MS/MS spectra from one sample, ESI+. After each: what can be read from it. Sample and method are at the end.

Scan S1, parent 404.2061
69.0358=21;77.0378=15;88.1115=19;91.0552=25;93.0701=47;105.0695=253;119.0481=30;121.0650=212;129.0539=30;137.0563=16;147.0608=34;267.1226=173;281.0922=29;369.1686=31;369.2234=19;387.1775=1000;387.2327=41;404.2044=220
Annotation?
Ion C22H30NO6+, likely [M+NH4]+ of C22H26O6; structure open. Estimated probability 0.98. Retention time: 34 s.
Possible structures for C22H26O6 [M+NH4]+ (probability): Cc1ccc(C2OC3COC(c4ccc(C)cc4)OC3C(C(O)CO)O2)cc1 47%; Cc1cccc(C2OC3COC(c4cccc(C)c4)OC3C(C(O)CO)O2)c1 6%; Cc1ccccc1C1OC2COC(c3ccccc3C)OC2C(C(O)CO)O1 5%; Cc1ccc(C2OCC(C3OC(c4ccc(C)cc4)OC3C(O)CO)O2)cc1 4%; something else 38%
Fragment ions: 93.0701 C7H9+; 105.0695 C8H9+; 121.0650 C8H9O+; 267.1226 C14H19O5+; 387.1775 C22H27O6+ (NH3 lost); 404.2044 precursor

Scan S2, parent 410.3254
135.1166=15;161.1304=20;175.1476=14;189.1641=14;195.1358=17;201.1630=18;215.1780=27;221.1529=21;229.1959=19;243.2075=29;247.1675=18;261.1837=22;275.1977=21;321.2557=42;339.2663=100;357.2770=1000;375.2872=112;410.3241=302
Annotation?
ChenoDeoxyCholic acid, CC(CCC(=O)O)C1CCC2C3C(O)CC4CC(O)CCC4(C)C3CCC12C or a close isomer (C24H40O4, [M+NH4]+). Class: Steroids and steroid derivatives. Estimated probability 0.96. Retention time: 34 s.
Possible structures for C24H40O4 [M+NH4]+ (probability): Deoxycholic acid, CC(CCC(=O)O)C1CCC2C3CCC4CC(O)CCC4(C)C3CC(O)C12C 30%; ChenoDeoxyCholic acid, CC(CCC(=O)O)C1CCC2C3C(O)CC4CC(O)CCC4(C)C3CCC12C 11%; Hyodeoxycholic acid, CC(CCC(=O)O)C1CCC2C3CC(O)C4CC(O)CCC4(C)C3CCC12C 9%; 11beta,12beta-Dihydroxy-5beta-cholan-24-oic Acid, CC(CCC(=O)O)C1CCC2C3CCC4CCCCC4(C)C3C(O)C(O)C12C 5%; CC(CCC(=O)O)C1CCC2C3CCC4CC(O)CCC4(C)C3C(O)CC12C 5%; something else 40%
Fragment ions: 321.2557 C24H33+ (H11NO4 lost); 339.2663 C24H35O+ (H9NO3 lost); 357.2770 C24H37O2+ (2 H2O + NH3 lost); 375.2872 C24H39O3+ (H2O + NH3 lost); 410.3241 precursor

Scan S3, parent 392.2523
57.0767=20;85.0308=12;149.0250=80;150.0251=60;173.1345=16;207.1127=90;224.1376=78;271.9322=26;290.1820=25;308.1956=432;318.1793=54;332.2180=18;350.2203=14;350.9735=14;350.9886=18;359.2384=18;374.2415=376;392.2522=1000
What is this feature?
Ion C21H34N3O4+, likely [M+H]+ of C21H33N3O4; structure open. Class: Benzene and substituted derivatives. Estimated probability 0.94. Retention time: 45 s.
Possible structures for C21H33N3O4 [M+H]+ (probability): CC(C)(C)C(=O)Nc1cc(NC(=O)C(C)(C)C)c(O)c(NC(=O)C(C)(C)C)c1 (in silico) 4%; CC(C)CC(=O)Nc1cc(NC(=O)CC(C)C)c(O)c(NC(=O)CC(C)C)c1 (in silico) 4%; CCCCC(=O)Nc1cc(NC(=O)CCCC)c(O)c(NC(=O)CCCC)c1 (in silico) 3%; something else 89%
Fragment ions: 207.1127 C11H15N2O2+; 308.1956 C16H26N3O3+ (C5H8O lost); 318.1793 C17H24N3O3+ (C4H10O lost); 374.2415 C21H32N3O3+ (H2O lost); 392.2522 precursor

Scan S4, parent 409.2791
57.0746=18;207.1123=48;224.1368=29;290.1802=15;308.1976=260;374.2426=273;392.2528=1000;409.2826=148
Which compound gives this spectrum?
Best ion formula, uncertain: C21H37N4O4+. Estimated probability 0.89. Retention time: 45 s.
Fragment ions: 207.1123 C11H15N2O2+; 308.1976 C16H26N3O3+; 374.2426 C21H32N3O3+ (H2O + NH3 lost); 392.2528 C21H34N3O4+ (NH3 lost); 409.2826 precursor

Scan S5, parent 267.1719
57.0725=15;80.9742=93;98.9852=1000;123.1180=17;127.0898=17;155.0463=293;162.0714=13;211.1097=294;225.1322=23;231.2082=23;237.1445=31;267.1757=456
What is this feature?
Tributyl phosphate, CCCCOP(=O)(OCCCC)OCCCC; C12H27O4P, [M+H]+. No standard was run. Class: Organic phosphoric acids and derivatives. Estimated probability 0.92. Retention time: 65 s.
Possible structures for C12H27O4P [M+H]+ (probability): Tributyl phosphate, CCCCOP(=O)(OCCCC)OCCCC 92%; something else 8%
Fragment ions: 80.9742 H2O3P+; 98.9852 H4O4P+; 155.0463 C4H12O4P+; 211.1097 C8H20O4P+ (*OP(=O)(OCCCC)OCCCC)

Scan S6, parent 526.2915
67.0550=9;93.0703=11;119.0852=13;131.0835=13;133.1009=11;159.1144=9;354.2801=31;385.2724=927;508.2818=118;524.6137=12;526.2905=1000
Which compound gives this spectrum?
[M+H]+ of LPE 22:6, C27H44NO7P (rule-based lipid annotation). Double-bond position and branching are not determined. Retention time: 78 s.
Fragment ions: 508.2818 C27H43NO6P+ (H2O lost); 526.2905 precursor

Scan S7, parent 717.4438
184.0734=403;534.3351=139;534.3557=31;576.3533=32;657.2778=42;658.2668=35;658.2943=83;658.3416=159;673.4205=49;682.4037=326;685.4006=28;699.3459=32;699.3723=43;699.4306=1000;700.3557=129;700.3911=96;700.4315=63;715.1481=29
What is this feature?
Unassigned. Retention time: 78 s.

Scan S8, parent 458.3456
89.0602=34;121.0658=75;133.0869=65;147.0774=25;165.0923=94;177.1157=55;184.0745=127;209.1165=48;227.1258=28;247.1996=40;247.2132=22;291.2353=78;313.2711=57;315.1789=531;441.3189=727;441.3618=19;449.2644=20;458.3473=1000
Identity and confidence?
Ion C25H48NO6+, likely [M+NH4]+ of C25H44O6; structure open. Class: Benzene and substituted derivatives. Estimated probability 0.98. Retention time: 89 s.
Possible structures for C25H44O6 [M+NH4]+ (probability): CCCCCCC(C)(C)c1ccc(OCCOCCOCCOCCOCCO)cc1 50%; CCCCCCCCCc1ccc(OCCOCCOCCOCCOCCO)cc1 6%; CCC(C)CCC(CC)c1ccc(OCCOCCOCCOCCOCCO)cc1 4%; CCCCCC(C)(CC)c1ccc(OCCOCCOCCOCCOCCO)cc1 4%; something else 36%
Fragment ions: 121.0658 C8H9O+; 165.0923 C10H13O2+; 209.1165 C12H17O3+; 315.1789 C16H27O6+; 441.3189 C25H45O6+ (NH3 lost); 458.3473 precursor

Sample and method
Source: Mus musculus
Enos background: +/+
Material: kidney
Genotype: db/db
Health: diabetic
Study: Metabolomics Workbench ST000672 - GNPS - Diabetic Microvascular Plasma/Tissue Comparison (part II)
